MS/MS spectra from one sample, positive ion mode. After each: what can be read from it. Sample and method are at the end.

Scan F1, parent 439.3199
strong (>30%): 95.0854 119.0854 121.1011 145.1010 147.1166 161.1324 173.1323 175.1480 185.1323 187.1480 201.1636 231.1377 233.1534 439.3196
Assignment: Level 3: related to the [M+H-H2O]+ ion of 3-Hydroxy-11-ursen-28,13-olide, CC1CCC23CCC4(C)C5(C)CCC6C(C)(C)C(O)CCC6(C)C5C=CC4(OC2=O)C3C1C, with +O -CH2 (+1.9793 Da). Ion formula C29H43O3+. The scaffold is a hypothesis. Retention 6.1 min.
Peak assignments: m/z 439.3196 precursor | m/z 231.1377 C15H19O2+ | m/z 201.1636 C15H21+ | m/z 187.1480 C14H19+ | m/z 185.1323 C14H17+ | m/z 175.1480 C13H19+ | m/z 173.1323 C13H17+ | m/z 161.1324 C12H17+ | m/z 147.1166 C11H15+ | m/z 145.1010 C11H13+ | m/z 121.1011 C9H13+ | m/z 119.0854 C9H11+ | m/z 95.0854 C7H11+

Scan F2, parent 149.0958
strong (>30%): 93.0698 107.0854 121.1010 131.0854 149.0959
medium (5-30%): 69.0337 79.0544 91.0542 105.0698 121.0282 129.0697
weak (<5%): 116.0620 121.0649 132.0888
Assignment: Ion formula C10H13O+; adduct and structure open. (p = 1.00). Retention 6.1 min.
Peak assignments: m/z 149.0959 precursor | m/z 131.0854 C10H11+ (H2O lost) | m/z 121.1010 C9H13+ (CO lost) | m/z 121.0649 C8H9O+ (C2H4 lost) | m/z 107.0854 C8H11+ (C2H2O lost) | m/z 105.0698 C8H9+ (C2H4O lost) | m/z 93.0698 C7H9+ (C3H4O lost) | m/z 91.0542 C7H7+ (C3H6O lost) | m/z 79.0544 C6H7+ (C4H6O lost) | m/z 69.0337 C4H5O+ (C6H8 lost)

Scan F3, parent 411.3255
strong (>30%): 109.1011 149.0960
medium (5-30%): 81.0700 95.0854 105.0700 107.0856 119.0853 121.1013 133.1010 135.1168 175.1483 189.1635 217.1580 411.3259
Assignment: Ion formula C28H43O2+; adduct and structure open. (p = 0.99). Retention 6.1 min.
Peak assignments: m/z 411.3259 precursor | m/z 217.1580 C15H21O+ (C13H22O lost) | m/z 189.1635 C14H21+ | m/z 175.1483 C13H19+ | m/z 149.0960 C10H13O+ | m/z 135.1168 C10H15+ | m/z 133.1010 C10H13+ | m/z 121.1013 C9H13+ | m/z 119.0853 C9H11+ | m/z 109.1011 C8H13+ | m/z 107.0856 C8H11+ | m/z 105.0700 C8H9+ | m/z 95.0854 C7H11+ | m/z 81.0700 C6H9+

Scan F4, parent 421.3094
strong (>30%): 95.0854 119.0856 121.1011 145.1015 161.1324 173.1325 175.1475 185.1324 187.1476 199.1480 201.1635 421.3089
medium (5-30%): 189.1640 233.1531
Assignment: Ion formula C29H41O2+; adduct and structure open. (p = 0.99). Retention 6.1 min.
Peak assignments: m/z 421.3089 precursor | m/z 233.1531 C15H21O2+ (C14H20 lost) | m/z 201.1635 C15H21+ | m/z 199.1480 C15H19+ | m/z 189.1640 C14H21+ | m/z 187.1476 C14H19+ | m/z 185.1324 C14H17+ | m/z 175.1475 C13H19+ | m/z 173.1325 C13H17+ | m/z 161.1324 C12H17+ | m/z 145.1015 C11H13+ | m/z 121.1011 C9H13+ | m/z 119.0856 C9H11+ | m/z 95.0854 C7H11+

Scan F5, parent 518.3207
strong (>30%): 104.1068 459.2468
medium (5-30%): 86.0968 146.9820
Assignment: C24H50NO7P, seen as [M+Na]+: LPC 16:0. Belongs to lysophosphatidylcholine. Retention 6.2 min.
Peak assignments: m/z 459.2468 C21H41NaO7P+ (C3H9N lost) | m/z 146.9820 C2H5NaO4P+ | m/z 104.1068 C5H14NO+ | m/z 86.0968 C5H12N+

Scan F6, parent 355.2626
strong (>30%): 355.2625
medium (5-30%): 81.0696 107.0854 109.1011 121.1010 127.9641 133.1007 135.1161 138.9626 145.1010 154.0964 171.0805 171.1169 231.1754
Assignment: Ion formula C24H35O2+; adduct and structure open. (p = 0.91). Retention 6.1 min.
Peak assignments: m/z 355.2625 precursor | m/z 171.1169 C13H15+ (C11H20O2 lost) | m/z 171.0805 C12H11O+ (C12H24O lost) | m/z 145.1010 C11H13+ | m/z 135.1161 C10H15+ | m/z 133.1007 C10H13+ | m/z 121.1010 C9H13+ | m/z 109.1011 C8H13+ | m/z 107.0854 C8H11+ | m/z 81.0696 C6H9+
Candidates, with the chance of each: 0.30 CC=CC(C)C1CCC2C3CC(=O)C4=CC(=O)CCC4(C)C3CCC12C as [M+H]+ | 0.04 CCCC(C)C1CCC2C3C(=O)CC4CC(=O)CCC4(C)C3CC(=O)C12C as [M+H-H2O]+ | 0.66 none of these

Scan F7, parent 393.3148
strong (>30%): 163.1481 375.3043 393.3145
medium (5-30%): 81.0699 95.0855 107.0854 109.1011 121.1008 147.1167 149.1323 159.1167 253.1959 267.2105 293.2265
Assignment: Ion formula C28H41O+; adduct and structure open. (p = 0.90). Retention 6.1 min.
Peak assignments: m/z 393.3145 precursor | m/z 375.3043 C28H39+ (H2O lost) | m/z 293.2265 C22H29+ (C6H12O lost) | m/z 267.2105 C20H27+ (C8H14O lost) | m/z 163.1481 C12H19+ | m/z 159.1167 C12H15+ | m/z 149.1323 C11H17+ | m/z 147.1167 C11H15+ | m/z 121.1008 C9H13+ | m/z 109.1011 C8H13+ | m/z 107.0854 C8H11+ | m/z 95.0855 C7H11+ | m/z 81.0699 C6H9+

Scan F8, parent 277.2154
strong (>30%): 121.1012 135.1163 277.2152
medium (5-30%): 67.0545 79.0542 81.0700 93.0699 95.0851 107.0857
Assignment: Ion formula C18H29O2+; adduct and structure open. Likely class: Fatty Acyls. (p = 1.00). Retention 6.2 min.
Peak assignments: m/z 277.2152 precursor | m/z 135.1163 C10H15+ (C8H14O2 lost) | m/z 121.1012 C9H13+ (C9H16O2 lost) | m/z 107.0857 C8H11+ (C10H18O2 lost) | m/z 95.0851 C7H11+ (C11H18O2 lost) | m/z 93.0699 C7H9+ (C11H20O2 lost) | m/z 81.0700 C6H9+ (C12H20O2 lost) | m/z 79.0542 C6H7+ (C12H22O2 lost) | m/z 67.0545 C5H7+

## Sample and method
Species: Rattus
Mass spectrometer: Q Exactive
Preparation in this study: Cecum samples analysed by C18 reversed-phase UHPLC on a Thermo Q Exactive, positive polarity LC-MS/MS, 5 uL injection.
Material: cecum
Method: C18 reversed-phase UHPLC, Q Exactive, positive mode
Data set: SEED - Rat Cecum
Tags: SEED, CMI, rat, cecum
